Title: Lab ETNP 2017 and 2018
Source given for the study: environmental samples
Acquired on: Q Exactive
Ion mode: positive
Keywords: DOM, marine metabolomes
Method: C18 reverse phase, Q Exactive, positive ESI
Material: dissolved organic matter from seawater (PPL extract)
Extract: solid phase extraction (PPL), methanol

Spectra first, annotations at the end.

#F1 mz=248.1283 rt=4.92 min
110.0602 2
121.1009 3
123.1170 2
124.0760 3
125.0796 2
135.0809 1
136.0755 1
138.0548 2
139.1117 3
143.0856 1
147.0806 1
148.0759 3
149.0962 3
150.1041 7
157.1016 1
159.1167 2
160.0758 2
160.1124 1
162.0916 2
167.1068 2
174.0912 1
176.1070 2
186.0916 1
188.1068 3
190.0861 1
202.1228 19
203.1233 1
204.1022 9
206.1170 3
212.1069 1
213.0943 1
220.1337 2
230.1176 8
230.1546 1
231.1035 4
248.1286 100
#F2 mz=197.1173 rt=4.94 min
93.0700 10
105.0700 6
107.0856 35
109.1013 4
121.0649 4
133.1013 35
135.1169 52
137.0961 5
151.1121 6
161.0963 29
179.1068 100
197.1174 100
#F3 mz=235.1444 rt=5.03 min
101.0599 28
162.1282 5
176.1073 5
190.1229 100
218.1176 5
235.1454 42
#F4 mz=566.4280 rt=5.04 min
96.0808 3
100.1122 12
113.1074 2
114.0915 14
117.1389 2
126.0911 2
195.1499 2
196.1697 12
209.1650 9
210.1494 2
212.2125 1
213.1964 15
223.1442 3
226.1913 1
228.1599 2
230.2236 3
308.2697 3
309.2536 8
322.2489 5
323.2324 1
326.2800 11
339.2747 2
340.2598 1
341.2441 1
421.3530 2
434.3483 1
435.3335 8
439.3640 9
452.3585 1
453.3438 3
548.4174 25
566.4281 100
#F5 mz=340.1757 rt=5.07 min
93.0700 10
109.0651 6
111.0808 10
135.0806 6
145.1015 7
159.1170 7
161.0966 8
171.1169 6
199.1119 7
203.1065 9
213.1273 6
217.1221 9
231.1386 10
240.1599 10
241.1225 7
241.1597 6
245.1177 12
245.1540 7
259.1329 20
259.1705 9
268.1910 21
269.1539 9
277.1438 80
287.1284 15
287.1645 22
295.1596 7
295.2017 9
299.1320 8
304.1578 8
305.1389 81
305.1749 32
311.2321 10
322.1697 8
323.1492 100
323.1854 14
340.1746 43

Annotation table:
F1 (248.1283): Ion formula C14H18NO3+; adduct and structure open.
Fragment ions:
- 110.0602 C6H8NO+
- 121.1009 C9H13+
- 123.1170 C9H15+
- 124.0760 C7H10NO+
- 135.0809 C9H11O+
- 136.0755 C8H10NO+
- 138.0548 C7H8NO2+
- 139.1117 C9H15O+
- 143.0856 C11H11+
- 147.0806 C10H11O+
- 148.0759 C9H10NO+
- 149.0962 C10H13O+ (loss of C4H5NO2)
- 150.1041 C10H14O+•
- 157.1016 C12H13+ (loss of C2H5NO3)
- 159.1167 C12H15+ (loss of C2H3NO3)
- 160.0758 C10H10NO+ (loss of C4H8O2)
- 160.1124 C11H14N+ (loss of C3H4O3)
- 162.0916 C10H12NO+ (loss of C4H6O2)
- 167.1068 C10H15O2+ (loss of C4H3NO)
- 174.0912 C11H12NO+ (loss of C3H6O2)
- 176.1070 C11H14NO+ (loss of C3H4O2)
- 186.0916 C12H12NO+ (loss of C2H6O2)
- 188.1068 C12H14NO+ (loss of C2H4O2)
- 190.0861 C11H12NO2+ (loss of C3H6O)
- 202.1228 C13H16NO+ (loss of CH2O2)
- 204.1022 C12H14NO2+ (loss of C2H4O)
- 206.1170 C12H16NO2+ (loss of C2H2O)
- 212.1069 C14H14NO+ (loss of 2 H2O)
- 220.1337 C13H18NO2+ (loss of CO)
- 230.1176 C14H16NO2+ (loss of H2O)
- 248.1286 C14H18NO3+ (precursor)
F2 (197.1173): Loliolide, C11H16O3, [M+H]+, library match (level 2). SMILES O1C(=O)C=C2C(C)(C)CC(O)CC12C.
Fragment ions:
- 93.0700 C7H9+
- 105.0700 C8H9+ (loss of C3H8O3)
- 107.0856 C8H11+ (loss of C3H6O3)
- 109.1013 C8H13+ (loss of C3H4O3)
- 121.0649 C8H9O+ (loss of C3H8O2)
- 133.1013 C10H13+ (loss of CH2O2 + H2O)
- 135.1169 C10H15+ (loss of CH2O3)
- 137.0961 C9H13O+ (loss of C2H4O2)
- 151.1121 C10H15O+ (loss of CH2O2)
- 161.0963 C11H13O+ (loss of 2 H2O)
- 179.1068 C11H15O2+ (loss of H2O)
- 197.1174 C11H17O3+ (precursor)
F3 (235.1444): C13H19N2O2+; most likely C13H18N2O2 as [M+H]+. No structure assigned. Confidence 0.86.
Fragment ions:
- 101.0599 C5H9O2+
- 162.1282 C11H16N+ (loss of C2H3NO2)
- 176.1073 C11H14NO+ (loss of C2H5NO)
- 190.1229 C12H16NO+ (loss of CH3NO)
- 218.1176 C13H16NO2+ (loss of NH3)
- 235.1454 C13H19N2O2+ (precursor)
F4 (566.4280): C30H56N5O5+; most likely C30H55N5O5 as [M+H]+. No structure assigned. Confidence 0.95.
Fragment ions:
- 96.0808 C6H10N+
- 100.1122 C6H14N+
- 113.1074 C6H13N2+
- 114.0915 C6H12NO+
- 117.1389 C6H17N2+
- 126.0911 C7H12NO+
- 195.1499 C11H19N2O+
- 196.1697 C12H22NO+
- 209.1650 C12H21N2O+
- 210.1494 C12H20NO2+
- 212.2125 C12H26N3+
- 213.1964 C12H25N2O+
- 223.1442 C12H19N2O2+
- 226.1913 C12H24N3O+
- 228.1599 C12H22NO3+
- 230.2236 C12H28N3O+
- 308.2697 C18H34N3O+
- 309.2536 C18H33N2O2+
- 322.2489 C18H32N3O2+
- 323.2324 C18H31N2O3+
- 326.2800 C18H36N3O2+
- 339.2747 C18H35N4O2+
- 340.2598 C18H34N3O3+
- 341.2441 C18H33N2O4+
- 421.3530 C24H45N4O2+
- 434.3483 C24H44N5O2+
- 435.3335 C24H43N4O3+
- 439.3640 C24H47N4O3+
- 452.3585 C24H46N5O3+
- 453.3438 C24H45N4O4+
- 548.4174 C30H54N5O4+ (loss of H2O)
- 566.4281 C30H56N5O5+ (precursor)
F5 (340.1757): Ion formula C17H26NO6+; adduct and structure open.
Fragment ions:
- 93.0700 C7H9+
- 109.0651 C7H9O+
- 111.0808 C7H11O+
- 135.0806 C9H11O+
- 145.1015 C11H13+
- 159.1170 C12H15+
- 161.0966 C11H13O+
- 171.1169 C13H15+
- 199.1119 C14H15O+
- 203.1065 C13H15O2+
- 213.1273 C15H17O+
- 217.1221 C14H17O2+
- 231.1386 C15H19O2+
- 240.1599 C13H22NO3+
- 241.1225 C16H17O2+ (loss of CH9NO4)
- 245.1177 C15H17O3+ (loss of C2H9NO3)
- 245.1540 C16H21O2+ (loss of CH5NO4)
- 259.1329 C16H19O3+ (loss of CH7NO3)
- 268.1910 C15H26NO3+ (loss of C2O3)
- 277.1438 C16H21O4+ (loss of CH5NO2)
- 287.1284 C17H19O4+ (loss of 2 H2O + NH3)
- 305.1389 C17H21O5+ (loss of H2O + NH3)
- 323.1492 C17H23O6+ (loss of NH3)
- 340.1746 C17H26NO6+ (precursor)
